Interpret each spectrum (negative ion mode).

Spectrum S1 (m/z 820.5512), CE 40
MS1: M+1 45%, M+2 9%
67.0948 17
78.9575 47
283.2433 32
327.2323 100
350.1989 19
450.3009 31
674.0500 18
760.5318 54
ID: Tentative composition C46H79NO9P-. Elutes at 346 s.
Peak assignments: 283.2433 C21H31-; 327.2323 C22H31O2-; 450.3009 C29H40NO3-

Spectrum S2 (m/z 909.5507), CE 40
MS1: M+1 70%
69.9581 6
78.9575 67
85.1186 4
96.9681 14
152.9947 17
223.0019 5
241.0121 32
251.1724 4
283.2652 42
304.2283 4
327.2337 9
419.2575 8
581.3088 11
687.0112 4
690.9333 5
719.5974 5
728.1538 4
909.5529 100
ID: Fragments are those of a phosphatidylinositol. Mass fits PI 18:0_22:6, C49H83O13P, as [M-H]-. Elutes at 352 s.
Peak assignments: 223.0019 C6H8O7P-; 241.0121 C6H10O8P-; 327.2337 C22H31O2-; 419.2575 C21H40O6P-; 581.3088 C27H50O11P-; 719.5974 C48H79O4-; 909.5529 C49H82O13P- (precursor)

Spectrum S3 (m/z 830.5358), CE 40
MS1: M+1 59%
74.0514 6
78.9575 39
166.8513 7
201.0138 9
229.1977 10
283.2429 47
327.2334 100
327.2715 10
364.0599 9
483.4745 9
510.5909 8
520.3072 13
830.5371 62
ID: Lipid PE O-40:9 (C45H74NO7P, [M+CH3COO]-); chains and positions are not fixed. This ion alone may not settle the call. (p = 0.93). Elutes at 354 s.
Peak assignments: 283.2429 C21H31-; 327.2334 C22H31O2-; 364.0599 C16H15NO7P-; 520.3072 C32H42NO5-; 830.5371 C47H77NO9P- (precursor)

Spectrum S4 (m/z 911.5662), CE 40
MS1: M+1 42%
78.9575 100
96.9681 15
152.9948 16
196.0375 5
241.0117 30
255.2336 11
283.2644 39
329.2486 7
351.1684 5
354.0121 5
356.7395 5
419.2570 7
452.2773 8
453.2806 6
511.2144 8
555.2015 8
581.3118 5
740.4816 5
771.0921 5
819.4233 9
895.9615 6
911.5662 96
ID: Head-group and chain ions give phosphatidylinositol: PI 18:0_22:5, C49H85O13P, [M-H]-. Chain lengths come from the fragments; sn-positions and double-bond positions are open. Elutes at 381 s.
Peak assignments: 241.0117 C6H10O8P-; 255.2336 C16H31O2-; 283.2644 C18H35O2-; 329.2486 C22H33O2-; 419.2570 C21H40O6P-; 453.2806 C32H37O2-; 911.5662 C49H84O13P- (precursor)

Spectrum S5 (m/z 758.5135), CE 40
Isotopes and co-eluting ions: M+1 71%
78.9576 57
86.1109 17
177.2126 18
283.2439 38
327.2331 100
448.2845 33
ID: Ion C44H73NO7P-, likely [M-H]- of C44H74NO7P; structure open. Class: Glycerophospholipids. (p = 0.92). Elutes at 385 s.
Peak assignments: 283.2439 C21H31-; 327.2331 C22H31O2-; 448.2845 C29H38NO3-

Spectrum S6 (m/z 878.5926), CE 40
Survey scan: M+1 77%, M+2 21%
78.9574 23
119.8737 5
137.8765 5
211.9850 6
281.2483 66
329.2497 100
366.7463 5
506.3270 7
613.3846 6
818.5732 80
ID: Level 3: PC 18:1_22:5 | C48H84NO8P | [M+HCOO]-. Elutes at 396 s.
Peak assignments: 281.2483 C18H33O2-

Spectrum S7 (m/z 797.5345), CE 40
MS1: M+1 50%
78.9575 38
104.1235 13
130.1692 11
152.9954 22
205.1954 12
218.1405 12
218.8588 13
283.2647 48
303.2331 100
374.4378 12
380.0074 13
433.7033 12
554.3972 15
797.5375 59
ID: [M-H]- of PG 18:0_20:4, C44H79O10P (rule-based lipid annotation). Double-bond positions are not determined. Elutes at 407 s.
Peak assignments: 152.9954 C3H6O5P-; 205.1954 C15H25-; 283.2647 C18H35O2-; 303.2331 C20H31O2-; 554.3972 C35H54O5-•; 797.5375 C44H78O10P- (precursor)

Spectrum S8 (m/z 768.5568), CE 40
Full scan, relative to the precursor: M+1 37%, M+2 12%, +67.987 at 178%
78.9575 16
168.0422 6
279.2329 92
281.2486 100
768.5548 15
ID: Ion C43H79NO8P-, likely [M-H]- of C43H80NO8P; structure open. Class: Glycerophospholipids. (p = 0.99). Elutes at 408 s.
Peak assignments: 168.0422 C4H11NO4P-; 279.2329 C18H31O2-; 281.2486 C18H33O2-; 768.5548 C43H79NO8P- (precursor)
Possible structures for C43H80NO8P [M-H]- (probability): PE-NMe2(18:2(9Z,12Z)/18:1(9Z)), CCCCCC=CCC=CCCCCCCCC(=O)OCC(COP(=O)(O)OCCN(C)C)OC(=O)CCCCCCCC=CCCCCCCCC (14%); PE-NMe2(18:1(9Z)/18:2(9Z,12Z)), CCCCCC=CCC=CCCCCCCCC(=O)OC(COC(=O)CCCCCCCC=CCCCCCCCC)COP(=O)(O)OCCN(C)C (3%); other (83%)

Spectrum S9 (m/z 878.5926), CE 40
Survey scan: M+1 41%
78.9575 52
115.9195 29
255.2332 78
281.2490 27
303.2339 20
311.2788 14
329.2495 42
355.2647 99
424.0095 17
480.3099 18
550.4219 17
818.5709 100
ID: phosphatidylcholine; PC 40:6; C48H84NO8P; [M+HCOO]-. Only the total of carbons and double bonds is known. Elutes at 417 s.
Peak assignments: 255.2332 C16H31O2-; 281.2490 C18H33O2-; 355.2647 C24H35O2-; 480.3099 C23H47NO7P-; 818.5709 C47H81NO8P- loss of C2H4O2

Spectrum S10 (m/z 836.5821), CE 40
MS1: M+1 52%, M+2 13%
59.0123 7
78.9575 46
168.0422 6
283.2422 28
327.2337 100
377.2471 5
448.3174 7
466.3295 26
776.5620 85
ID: Lipid PC O-38:6 (C46H82NO7P, [M+HCOO]-); chains and positions are not fixed. (p = 0.94). Elutes at 419 s.
Peak assignments: 168.0422 C4H11NO4P-; 283.2422 C21H31-; 327.2337 C22H31O2-; 377.2471 C19H38O5P-; 466.3295 C23H49NO6P-

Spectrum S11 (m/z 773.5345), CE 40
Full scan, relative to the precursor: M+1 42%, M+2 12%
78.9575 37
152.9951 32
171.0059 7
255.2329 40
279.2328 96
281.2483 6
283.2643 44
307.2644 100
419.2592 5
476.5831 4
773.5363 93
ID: [M-H]- of PG 36:2, C42H79O10P (rule-based lipid annotation). Only the total of carbons and double bonds is known. Elutes at 423 s.
Peak assignments: 152.9951 C3H6O5P-; 171.0059 C3H8O6P-; 255.2329 C16H31O2-; 279.2328 C18H31O2-; 281.2483 C18H33O2-; 283.2643 C18H35O2-; 307.2644 C20H35O2-; 419.2592 C28H35O3-; 773.5363 C42H78O10P- (precursor)

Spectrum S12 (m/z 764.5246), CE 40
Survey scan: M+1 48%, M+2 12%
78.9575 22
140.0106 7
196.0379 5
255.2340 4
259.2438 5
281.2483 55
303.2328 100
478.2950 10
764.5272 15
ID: Lipid: PE 18:1_20:4 (C43H76NO8P, [M-H]-). Elutes at 426 s.
Peak assignments: 196.0379 C5H11NO5P-; 259.2438 C19H31-; 281.2483 C18H33O2-; 303.2328 C20H31O2-; 478.2950 C23H45NO7P-; 764.5272 C43H75NO8P- (precursor)

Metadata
Source: Mus musculus
Acquired on: Thermo Q Exactive Plus Orbitrap
Treatment: transverse aortic constriction
Genotype: Fgf21 floxed control (wild type)
Time: 8 weeks post-surgery
Material: heart
Method: negative ion mode, reversed phase C18
Run details: sample source: Heart
Study: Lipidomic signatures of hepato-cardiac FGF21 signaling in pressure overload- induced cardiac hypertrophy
